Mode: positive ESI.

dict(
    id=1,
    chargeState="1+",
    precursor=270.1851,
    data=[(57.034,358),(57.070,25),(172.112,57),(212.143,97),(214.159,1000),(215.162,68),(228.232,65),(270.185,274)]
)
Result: Likely formula C18H23NO ([M+H]+, ion C18H24NO+). tR 462 s.
Annotated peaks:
- m/z 57.034 C3H5O+
- m/z 172.112 C12H14N+ (C6H10O lost)
- m/z 212.143 C15H18N+ (C3H6O lost)
- m/z 214.159 C15H20N+ (C3H4O lost)
- m/z 270.185 C18H24NO+ precursor

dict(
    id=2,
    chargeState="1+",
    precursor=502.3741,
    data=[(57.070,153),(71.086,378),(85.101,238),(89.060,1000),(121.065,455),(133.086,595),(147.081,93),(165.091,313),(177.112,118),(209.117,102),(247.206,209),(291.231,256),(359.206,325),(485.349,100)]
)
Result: The ion is C27H52NO7+. tR 463 s.
Annotated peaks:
- m/z 57.070 C4H9+
- m/z 71.086 C5H11+
- m/z 85.101 C6H13+
- m/z 121.065 C8H9O+
- m/z 147.081 C10H11O+
- m/z 165.091 C10H13O2+
- m/z 209.117 C12H17O3+
- m/z 247.206 C17H27O+
- m/z 359.206 C18H31O7+
- m/z 485.349 C27H49O7+ (NH3 lost)

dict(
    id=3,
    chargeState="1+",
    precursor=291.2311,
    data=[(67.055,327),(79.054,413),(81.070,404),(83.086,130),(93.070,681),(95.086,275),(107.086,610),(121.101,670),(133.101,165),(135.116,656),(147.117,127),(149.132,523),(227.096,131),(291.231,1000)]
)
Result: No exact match. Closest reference: FA 18:3;O ([M+H-H2O]+ 277.2162), shifted by +14.0157 (+CH2). That gives C19H31O2+. Most simply one more CH2 (methylated form or homolog), position undetermined. The link is tentative. Possibly an in-source product of scan 2. tR 464 s.
Annotated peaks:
- m/z 67.055 C5H7+
- m/z 79.054 C6H7+
- m/z 81.070 C6H9+
- m/z 83.086 C6H11+
- m/z 93.070 C7H9+
- m/z 95.086 C7H11+
- m/z 107.086 C8H11+
- m/z 121.101 C9H13+
- m/z 133.101 C10H13+
- m/z 135.116 C10H15+
- m/z 147.117 C11H15+
- m/z 149.132 C11H17+
- m/z 291.231 C19H31O2+ precursor

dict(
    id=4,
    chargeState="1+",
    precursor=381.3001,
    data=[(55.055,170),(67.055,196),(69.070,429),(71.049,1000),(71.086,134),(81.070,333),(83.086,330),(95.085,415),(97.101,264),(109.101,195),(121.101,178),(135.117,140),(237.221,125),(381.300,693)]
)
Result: The ion is C23H41O4+. tR 467 s.
Annotated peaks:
- m/z 55.055 C4H7+
- m/z 67.055 C5H7+
- m/z 69.070 C5H9+
- m/z 71.049 C4H7O+
- m/z 71.086 C5H11+
- m/z 81.070 C6H9+
- m/z 83.086 C6H11+
- m/z 95.085 C7H11+
- m/z 97.101 C7H13+
- m/z 109.101 C8H13+
- m/z 121.101 C9H13+
- m/z 135.117 C10H15+
- m/z 237.221 C16H29O+
- m/z 381.300 C23H41O4+ precursor

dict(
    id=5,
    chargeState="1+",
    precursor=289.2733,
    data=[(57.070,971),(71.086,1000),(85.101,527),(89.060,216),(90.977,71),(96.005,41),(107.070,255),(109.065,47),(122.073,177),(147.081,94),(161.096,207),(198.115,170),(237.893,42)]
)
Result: Likely formula C17H36O3 ([M+H]+, ion C17H37O3+). tR 469 s.
Annotated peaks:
- m/z 57.070 C4H9+
- m/z 71.086 C5H11+
- m/z 85.101 C6H13+
- m/z 107.070 C4H11O3+
Structure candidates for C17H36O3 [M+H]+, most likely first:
- 2-(2-tridecoxyethoxy)ethanol, CCCCCCCCCCCCCOCCOCCO, p=0.27
- other, p=0.73

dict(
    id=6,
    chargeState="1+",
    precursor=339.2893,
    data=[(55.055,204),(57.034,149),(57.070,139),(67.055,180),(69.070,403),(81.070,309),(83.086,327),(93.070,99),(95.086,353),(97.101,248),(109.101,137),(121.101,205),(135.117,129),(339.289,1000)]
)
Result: Likely formula C21H40O4 ([M+H-H2O]+, ion C21H39O3+). tR 470 s.
Annotated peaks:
- m/z 55.055 C4H7+
- m/z 57.034 C3H5O+
- m/z 57.070 C4H9+
- m/z 67.055 C5H7+
- m/z 69.070 C5H9+
- m/z 81.070 C6H9+
- m/z 83.086 C6H11+
- m/z 93.070 C7H9+
- m/z 95.086 C7H11+
- m/z 97.101 C7H13+
- m/z 109.101 C8H13+
- m/z 121.101 C9H13+
- m/z 135.117 C10H15+
- m/z 339.289 C21H39O3+ precursor

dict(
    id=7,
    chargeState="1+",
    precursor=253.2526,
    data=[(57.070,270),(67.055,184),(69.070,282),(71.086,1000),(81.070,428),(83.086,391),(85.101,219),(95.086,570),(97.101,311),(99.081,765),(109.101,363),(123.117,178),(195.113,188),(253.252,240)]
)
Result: The ion is C17H33O+. tR 470 s.
Annotated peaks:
- m/z 57.070 C4H9+
- m/z 67.055 C5H7+
- m/z 69.070 C5H9+
- m/z 71.086 C5H11+
- m/z 81.070 C6H9+
- m/z 83.086 C6H11+
- m/z 85.101 C6H13+
- m/z 95.086 C7H11+
- m/z 97.101 C7H13+
- m/z 99.081 C6H11O+
- m/z 109.101 C8H13+
- m/z 123.117 C9H15+
- m/z 253.252 C17H33O+ precursor

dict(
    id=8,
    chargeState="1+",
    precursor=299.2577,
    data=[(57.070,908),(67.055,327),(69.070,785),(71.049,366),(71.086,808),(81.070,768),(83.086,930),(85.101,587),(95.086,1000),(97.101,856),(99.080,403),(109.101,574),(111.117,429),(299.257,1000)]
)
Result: The ion is C18H35O3+. Likely class: Fatty Acyls. tR 472 s.
Annotated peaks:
- m/z 57.070 C4H9+
- m/z 67.055 C5H7+
- m/z 69.070 C5H9+
- m/z 71.049 C4H7O+
- m/z 71.086 C5H11+
- m/z 81.070 C6H9+
- m/z 83.086 C6H11+
- m/z 85.101 C6H13+
- m/z 95.086 C7H11+
- m/z 97.101 C7H13+
- m/z 99.080 C6H11O+
- m/z 109.101 C8H13+
- m/z 111.117 C8H15+
- m/z 299.257 C18H35O3+ precursor

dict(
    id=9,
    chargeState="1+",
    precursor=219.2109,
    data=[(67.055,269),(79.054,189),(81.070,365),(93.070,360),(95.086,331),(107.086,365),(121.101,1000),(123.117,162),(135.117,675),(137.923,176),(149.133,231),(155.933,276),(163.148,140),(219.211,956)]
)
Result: The ion is C16H27+. tR 474 s.
Annotated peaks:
- m/z 67.055 C5H7+
- m/z 79.054 C6H7+
- m/z 81.070 C6H9+
- m/z 93.070 C7H9+
- m/z 95.086 C7H11+
- m/z 107.086 C8H11+
- m/z 121.101 C9H13+ (C7H14 lost)
- m/z 123.117 C9H15+ (C7H12 lost)
- m/z 135.117 C10H15+ (C6H12 lost)
- m/z 149.133 C11H17+ (C5H10 lost)
- m/z 163.148 C12H19+ (C4H8 lost)
- m/z 219.211 C16H27+ precursor

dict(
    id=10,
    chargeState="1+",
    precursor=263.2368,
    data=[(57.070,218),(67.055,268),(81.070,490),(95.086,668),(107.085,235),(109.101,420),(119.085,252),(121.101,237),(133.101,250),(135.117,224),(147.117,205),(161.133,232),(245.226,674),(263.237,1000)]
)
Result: The ion is C18H31O+. Likely class: Fatty Acyls. tR 476 s.
Annotated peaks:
- m/z 57.070 C4H9+
- m/z 67.055 C5H7+
- m/z 81.070 C6H9+
- m/z 95.086 C7H11+
- m/z 107.085 C8H11+
- m/z 109.101 C8H13+
- m/z 119.085 C9H11+
- m/z 121.101 C9H13+
- m/z 133.101 C10H13+
- m/z 135.117 C10H15+
- m/z 147.117 C11H15+
- m/z 161.133 C12H17+
- m/z 245.226 C18H29+ (H2O lost)
- m/z 263.237 C18H31O+ precursor

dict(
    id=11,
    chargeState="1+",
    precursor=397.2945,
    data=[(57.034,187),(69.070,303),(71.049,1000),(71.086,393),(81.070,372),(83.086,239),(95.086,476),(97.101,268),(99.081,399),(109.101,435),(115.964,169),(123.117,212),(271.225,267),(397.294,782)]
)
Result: The ion is C23H41O5+. tR 477 s.
Annotated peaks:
- m/z 57.034 C3H5O+
- m/z 69.070 C5H9+
- m/z 71.049 C4H7O+
- m/z 71.086 C5H11+
- m/z 81.070 C6H9+
- m/z 83.086 C6H11+
- m/z 95.086 C7H11+
- m/z 97.101 C7H13+
- m/z 99.081 C6H11O+
- m/z 109.101 C8H13+
- m/z 123.117 C9H15+
- m/z 397.294 C23H41O5+ precursor

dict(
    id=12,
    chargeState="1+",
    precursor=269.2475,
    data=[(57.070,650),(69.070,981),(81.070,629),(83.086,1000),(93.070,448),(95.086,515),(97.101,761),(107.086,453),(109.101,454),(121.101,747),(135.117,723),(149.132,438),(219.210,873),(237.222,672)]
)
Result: The ion is C17H33O2+. tR 477 s.
Annotated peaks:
- m/z 57.070 C4H9+
- m/z 69.070 C5H9+
- m/z 81.070 C6H9+
- m/z 83.086 C6H11+
- m/z 93.070 C7H9+
- m/z 95.086 C7H11+
- m/z 97.101 C7H13+
- m/z 107.086 C8H11+
- m/z 109.101 C8H13+
- m/z 121.101 C9H13+
- m/z 135.117 C10H15+
- m/z 219.210 C16H27+ (CH6O2 lost)
- m/z 237.222 C16H29O+ (CH4O lost)
Structure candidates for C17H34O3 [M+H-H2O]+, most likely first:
- methyl 7-hydroxyhexadecanoate, CCCCCCCCCC(O)CCCCCC(=O)OC, p=0.07
- methyl 10-hydroxyhexadecanoate, CCCCCCC(O)CCCCCCCCC(=O)OC, p=0.07
- methyl 8-hydroxyhexadecanoate, CCCCCCCCC(O)CCCCCCC(=O)OC, p=0.06
- methyl 6-hydroxyhexadecanoate, CCCCCCCCCCC(O)CCCCC(=O)OC, p=0.05
- methyl 9-hydroxyhexadecanoate, CCCCCCCC(O)CCCCCCCC(=O)OC, p=0.03
- other, p=0.72

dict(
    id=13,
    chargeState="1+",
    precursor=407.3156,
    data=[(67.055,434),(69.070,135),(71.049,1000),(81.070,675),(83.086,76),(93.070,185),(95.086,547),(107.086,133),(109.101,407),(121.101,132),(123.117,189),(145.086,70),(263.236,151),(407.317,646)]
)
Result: The ion is C25H43O4+. tR 480 s.
Annotated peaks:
- m/z 67.055 C5H7+
- m/z 69.070 C5H9+
- m/z 71.049 C4H7O+
- m/z 81.070 C6H9+
- m/z 83.086 C6H11+
- m/z 93.070 C7H9+
- m/z 95.086 C7H11+
- m/z 107.086 C8H11+
- m/z 109.101 C8H13+
- m/z 121.101 C9H13+
- m/z 123.117 C9H15+
- m/z 145.086 C7H13O3+
- m/z 263.236 C18H31O+
- m/z 407.317 C25H43O4+ precursor

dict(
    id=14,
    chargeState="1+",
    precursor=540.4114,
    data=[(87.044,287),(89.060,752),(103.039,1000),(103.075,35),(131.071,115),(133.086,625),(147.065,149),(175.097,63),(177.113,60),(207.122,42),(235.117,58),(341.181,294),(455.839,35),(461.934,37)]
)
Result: Likely formula C27H54O9 ([M+NH4]+, ion C27H58NO9+). tR 483 s.
Annotated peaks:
- m/z 87.044 C4H7O2+
- m/z 89.060 C4H9O2+
- m/z 103.039 C4H7O3+
- m/z 131.071 C6H11O3+
- m/z 133.086 C6H13O3+
- m/z 147.065 C6H11O4+
- m/z 175.097 C8H15O4+
- m/z 177.113 C8H17O4+
- m/z 207.122 C9H19O5+
- m/z 235.117 C10H19O6+
- m/z 341.181 C14H29O9+
Structure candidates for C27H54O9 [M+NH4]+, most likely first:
- CCCCCCCCCCCCCOCCOCCOCCOCCOCCOCCOCC(=O)O, p=0.13
- other, p=0.87

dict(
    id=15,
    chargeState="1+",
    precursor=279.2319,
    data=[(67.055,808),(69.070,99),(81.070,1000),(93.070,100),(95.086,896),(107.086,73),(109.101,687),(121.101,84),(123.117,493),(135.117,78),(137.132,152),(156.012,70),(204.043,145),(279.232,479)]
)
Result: The ion is C18H31O2+. tR 487 s.
Annotated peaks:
- m/z 67.055 C5H7+
- m/z 69.070 C5H9+
- m/z 81.070 C6H9+
- m/z 93.070 C7H9+
- m/z 95.086 C7H11+
- m/z 107.086 C8H11+
- m/z 109.101 C8H13+
- m/z 121.101 C9H13+
- m/z 123.117 C9H15+
- m/z 135.117 C10H15+
- m/z 137.132 C10H17+
- m/z 279.232 C18H31O2+ precursor

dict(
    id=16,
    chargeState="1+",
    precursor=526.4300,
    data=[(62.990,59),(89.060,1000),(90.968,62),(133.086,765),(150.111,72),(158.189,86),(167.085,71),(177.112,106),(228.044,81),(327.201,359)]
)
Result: Likely formula C27H56O8 ([M+NH4]+, ion C27H60NO8+). tR 487 s.
Annotated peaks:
- m/z 167.085 C13H11+
- m/z 327.201 C14H31O8+
Structure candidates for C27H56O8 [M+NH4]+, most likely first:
- CCCCCCCCCCCCCOCCOCCOCCOCCOCCOCCOCCO, p=0.19
- CCCCCCCCCCCC(C)OCCOCCOCCOCCOCCOCCOCCO (in silico), p=0.10
- other, p=0.71

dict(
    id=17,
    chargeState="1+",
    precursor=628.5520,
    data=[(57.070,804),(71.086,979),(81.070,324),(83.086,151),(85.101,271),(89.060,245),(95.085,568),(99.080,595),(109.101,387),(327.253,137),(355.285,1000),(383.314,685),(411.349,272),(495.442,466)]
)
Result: triacylglycerol; TG 34:0; C37H70O6; [M+NH4]+. tR 488 s.
Annotated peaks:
- m/z 57.070 C4H9+
- m/z 71.086 C5H11+
- m/z 81.070 C6H9+
- m/z 83.086 C6H11+
- m/z 85.101 C6H13+
- m/z 95.085 C7H11+
- m/z 99.080 C6H11O+
- m/z 109.101 C8H13+
- m/z 327.253 C19H35O4+
- m/z 355.285 C21H39O4+
- m/z 383.314 C23H43O4+
- m/z 411.349 C25H47O4+
- m/z 495.442 C31H59O4+

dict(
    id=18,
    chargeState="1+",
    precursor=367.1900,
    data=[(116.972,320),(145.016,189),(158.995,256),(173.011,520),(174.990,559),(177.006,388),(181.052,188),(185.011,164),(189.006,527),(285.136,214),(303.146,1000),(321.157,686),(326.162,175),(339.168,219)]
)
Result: Unassigned. tR 488 s.

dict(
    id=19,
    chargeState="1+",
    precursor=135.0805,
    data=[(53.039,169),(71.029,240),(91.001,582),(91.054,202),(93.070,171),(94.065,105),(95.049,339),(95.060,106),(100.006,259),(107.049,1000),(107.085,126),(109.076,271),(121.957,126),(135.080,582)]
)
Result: The ion is C9H11O+. tR 489 s.
Annotated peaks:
- m/z 53.039 C4H5+ (C5H6O lost)
- m/z 91.054 C7H7+ (C2H4O lost)
- m/z 93.070 C7H9+ (C2H2O lost)
- m/z 95.049 C6H7O+ (C3H4 lost)
- m/z 107.049 C7H7O+ (C2H4 lost)
- m/z 107.085 C8H11+ (CO lost)
- m/z 135.080 C9H11O+ precursor
Structure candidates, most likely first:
- Chavicol, C=CCc1ccc(O)cc1 as [M+H]+, p=0.06
- 1-phenoxypropan-2-ol, CC(O)COc1ccccc1 as [M+H-H2O]+, p=0.04
- other, p=0.90

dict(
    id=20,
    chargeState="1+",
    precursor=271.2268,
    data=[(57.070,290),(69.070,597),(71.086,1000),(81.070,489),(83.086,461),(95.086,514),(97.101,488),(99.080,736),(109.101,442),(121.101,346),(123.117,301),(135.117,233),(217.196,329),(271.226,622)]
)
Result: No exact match. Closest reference: FA 18:1;O2 ([M+H-H2O]+ 297.2424), shifted by -26.0157 (-C2H2). Ion formula C16H31O3+. The scaffold is a hypothesis. tR 489 s.
Annotated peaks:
- m/z 57.070 C4H9+
- m/z 69.070 C5H9+
- m/z 71.086 C5H11+
- m/z 81.070 C6H9+
- m/z 83.086 C6H11+
- m/z 95.086 C7H11+
- m/z 97.101 C7H13+
- m/z 99.080 C6H11O+
- m/z 109.101 C8H13+
- m/z 121.101 C9H13+
- m/z 123.117 C9H15+
- m/z 135.117 C10H15+
- m/z 217.196 C16H25+ (3 H2O lost)
- m/z 271.226 C16H31O3+ precursor

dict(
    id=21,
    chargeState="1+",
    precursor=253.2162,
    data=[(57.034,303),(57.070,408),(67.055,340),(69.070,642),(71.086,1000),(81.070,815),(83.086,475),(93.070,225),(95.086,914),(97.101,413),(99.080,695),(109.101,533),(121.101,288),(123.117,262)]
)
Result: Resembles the [M+H-H2O]+ spectrum of FA 18:2;O (m/z 279.2319); the precursor differs by -C2H2. That gives C16H29O2+. Treat the relationship as a lead only. tR 490 s.
Annotated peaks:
- m/z 57.034 C3H5O+
- m/z 57.070 C4H9+
- m/z 67.055 C5H7+
- m/z 69.070 C5H9+
- m/z 71.086 C5H11+
- m/z 81.070 C6H9+
- m/z 83.086 C6H11+
- m/z 93.070 C7H9+
- m/z 95.086 C7H11+
- m/z 97.101 C7H13+
- m/z 99.080 C6H11O+
- m/z 109.101 C8H13+
- m/z 121.101 C9H13+
- m/z 123.117 C9H15+

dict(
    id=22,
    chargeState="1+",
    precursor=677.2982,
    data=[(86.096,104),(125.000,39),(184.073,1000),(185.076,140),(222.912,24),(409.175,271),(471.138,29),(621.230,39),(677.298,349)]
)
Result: No annotation. tR 492 s.

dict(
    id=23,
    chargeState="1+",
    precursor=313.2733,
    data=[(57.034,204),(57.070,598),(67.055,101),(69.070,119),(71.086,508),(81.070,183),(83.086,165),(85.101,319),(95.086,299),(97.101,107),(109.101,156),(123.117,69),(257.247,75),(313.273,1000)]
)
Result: The ion is C19H37O3+. tR 494 s.
Annotated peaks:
- m/z 57.034 C3H5O+
- m/z 57.070 C4H9+
- m/z 67.055 C5H7+
- m/z 69.070 C5H9+
- m/z 71.086 C5H11+
- m/z 81.070 C6H9+
- m/z 83.086 C6H11+
- m/z 85.101 C6H13+
- m/z 95.086 C7H11+
- m/z 97.101 C7H13+
- m/z 109.101 C8H13+
- m/z 123.117 C9H15+
- m/z 257.247 C16H33O2+ (C3H4O lost)
- m/z 313.273 C19H37O3+ precursor

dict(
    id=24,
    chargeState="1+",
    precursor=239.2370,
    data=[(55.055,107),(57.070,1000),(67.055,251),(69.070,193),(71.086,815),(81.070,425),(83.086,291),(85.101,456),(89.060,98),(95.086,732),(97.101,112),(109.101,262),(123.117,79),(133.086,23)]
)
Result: The ion is C16H31O+. tR 495 s.
Annotated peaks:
- m/z 55.055 C4H7+
- m/z 57.070 C4H9+
- m/z 67.055 C5H7+
- m/z 69.070 C5H9+
- m/z 71.086 C5H11+
- m/z 81.070 C6H9+
- m/z 83.086 C6H11+
- m/z 85.101 C6H13+
- m/z 95.086 C7H11+
- m/z 97.101 C7H13+
- m/z 109.101 C8H13+
- m/z 123.117 C9H15+

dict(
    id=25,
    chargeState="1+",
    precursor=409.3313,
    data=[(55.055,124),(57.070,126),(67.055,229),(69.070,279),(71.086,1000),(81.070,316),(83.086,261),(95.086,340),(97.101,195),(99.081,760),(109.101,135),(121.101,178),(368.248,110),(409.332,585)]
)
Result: The ion is C25H45O4+. Likely class: Glycerolipids. tR 495 s.
Annotated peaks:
- m/z 55.055 C4H7+
- m/z 57.070 C4H9+
- m/z 67.055 C5H7+
- m/z 69.070 C5H9+
- m/z 71.086 C5H11+
- m/z 81.070 C6H9+
- m/z 83.086 C6H11+
- m/z 95.086 C7H11+
- m/z 97.101 C7H13+
- m/z 99.081 C6H11O+
- m/z 109.101 C8H13+
- m/z 121.101 C9H13+
- m/z 409.332 C25H45O4+ precursor

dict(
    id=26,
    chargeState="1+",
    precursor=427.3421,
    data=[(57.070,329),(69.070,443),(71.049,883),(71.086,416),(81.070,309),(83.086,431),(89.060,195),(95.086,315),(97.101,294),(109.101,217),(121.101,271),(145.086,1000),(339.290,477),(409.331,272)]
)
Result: Ion formula probably C25H47O5+. tR 499 s.
Annotated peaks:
- m/z 57.070 C4H9+
- m/z 69.070 C5H9+
- m/z 71.049 C4H7O+
- m/z 71.086 C5H11+
- m/z 81.070 C6H9+
- m/z 83.086 C6H11+
- m/z 95.086 C7H11+
- m/z 97.101 C7H13+
- m/z 109.101 C8H13+
- m/z 121.101 C9H13+
- m/z 145.086 C7H13O3+
- m/z 339.290 C21H39O3+ (C4H8O2 lost)
- m/z 409.331 C25H45O4+ (H2O lost)

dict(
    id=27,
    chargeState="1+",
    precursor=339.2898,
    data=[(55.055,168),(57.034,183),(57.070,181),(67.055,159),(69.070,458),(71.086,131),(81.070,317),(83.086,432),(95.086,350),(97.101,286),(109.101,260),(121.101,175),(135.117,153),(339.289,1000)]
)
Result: The ion is C21H39O3+. tR 501 s.
Annotated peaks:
- m/z 55.055 C4H7+
- m/z 57.034 C3H5O+
- m/z 57.070 C4H9+
- m/z 67.055 C5H7+
- m/z 69.070 C5H9+
- m/z 71.086 C5H11+
- m/z 81.070 C6H9+
- m/z 83.086 C6H11+
- m/z 95.086 C7H11+
- m/z 97.101 C7H13+
- m/z 109.101 C8H13+
- m/z 121.101 C9H13+
- m/z 135.117 C10H15+
- m/z 339.289 C21H39O3+ precursor

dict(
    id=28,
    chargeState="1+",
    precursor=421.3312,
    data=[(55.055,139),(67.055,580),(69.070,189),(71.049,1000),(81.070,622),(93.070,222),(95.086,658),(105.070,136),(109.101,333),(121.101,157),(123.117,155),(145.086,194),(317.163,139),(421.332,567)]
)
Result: The ion is C26H45O4+. tR 501 s.
Annotated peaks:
- m/z 55.055 C4H7+
- m/z 67.055 C5H7+
- m/z 69.070 C5H9+
- m/z 71.049 C4H7O+
- m/z 81.070 C6H9+
- m/z 93.070 C7H9+
- m/z 95.086 C7H11+
- m/z 105.070 C8H9+
- m/z 109.101 C8H13+
- m/z 121.101 C9H13+
- m/z 123.117 C9H15+
- m/z 145.086 C7H13O3+
- m/z 421.332 C26H45O4+ precursor

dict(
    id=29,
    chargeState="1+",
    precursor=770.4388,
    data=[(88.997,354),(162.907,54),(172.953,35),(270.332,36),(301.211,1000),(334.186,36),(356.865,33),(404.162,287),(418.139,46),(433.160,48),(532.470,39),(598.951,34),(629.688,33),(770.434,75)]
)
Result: Unassigned. tR 501 s.

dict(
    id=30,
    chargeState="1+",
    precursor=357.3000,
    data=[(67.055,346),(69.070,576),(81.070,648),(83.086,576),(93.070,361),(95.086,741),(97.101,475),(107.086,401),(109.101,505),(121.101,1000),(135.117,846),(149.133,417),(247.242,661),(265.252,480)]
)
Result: Lipid MG 18:1 (C21H40O4, [M+H]+); chains and positions are not fixed. tR 503 s.
Annotated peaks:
- m/z 67.055 C5H7+
- m/z 69.070 C5H9+
- m/z 81.070 C6H9+
- m/z 83.086 C6H11+
- m/z 93.070 C7H9+
- m/z 95.086 C7H11+
- m/z 97.101 C7H13+
- m/z 107.086 C8H11+
- m/z 109.101 C8H13+
- m/z 121.101 C9H13+
- m/z 135.117 C10H15+
- m/z 149.133 C11H17+
- m/z 247.242 C18H31+
- m/z 265.252 C18H33O+ (C3H8O3 lost)

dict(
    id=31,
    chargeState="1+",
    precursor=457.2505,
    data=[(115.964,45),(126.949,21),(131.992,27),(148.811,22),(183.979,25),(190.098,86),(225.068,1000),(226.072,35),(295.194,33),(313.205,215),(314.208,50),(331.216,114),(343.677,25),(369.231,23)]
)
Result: No annotation. tR 503 s.

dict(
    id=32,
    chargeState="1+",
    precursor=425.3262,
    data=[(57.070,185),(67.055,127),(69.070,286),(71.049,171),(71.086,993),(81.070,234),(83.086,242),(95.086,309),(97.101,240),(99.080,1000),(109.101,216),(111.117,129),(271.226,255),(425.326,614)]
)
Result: The ion is C25H45O5+. tR 505 s.
Annotated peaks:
- m/z 57.070 C4H9+
- m/z 67.055 C5H7+
- m/z 69.070 C5H9+
- m/z 71.049 C4H7O+
- m/z 71.086 C5H11+
- m/z 81.070 C6H9+
- m/z 83.086 C6H11+
- m/z 95.086 C7H11+
- m/z 97.101 C7H13+
- m/z 99.080 C6H11O+
- m/z 109.101 C8H13+
- m/z 111.117 C8H15+
- m/z 271.226 C16H31O3+
- m/z 425.326 C25H45O5+ precursor

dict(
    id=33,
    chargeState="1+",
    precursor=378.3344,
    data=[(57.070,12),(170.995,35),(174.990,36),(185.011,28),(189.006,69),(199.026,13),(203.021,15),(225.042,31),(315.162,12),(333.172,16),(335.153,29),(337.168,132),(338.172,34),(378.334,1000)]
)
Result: No confident match or formula. tR 505 s.

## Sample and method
Organism: Escherichia coli
MS platform: Q Exactive
Study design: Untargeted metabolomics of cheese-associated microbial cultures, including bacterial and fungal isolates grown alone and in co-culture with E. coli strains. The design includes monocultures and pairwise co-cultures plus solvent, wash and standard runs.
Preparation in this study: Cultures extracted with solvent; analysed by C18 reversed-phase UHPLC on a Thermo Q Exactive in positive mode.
This injection: method: C18 RP-UHPLC positive, Q Exactive
Project: cheese cultures - Jan 2018
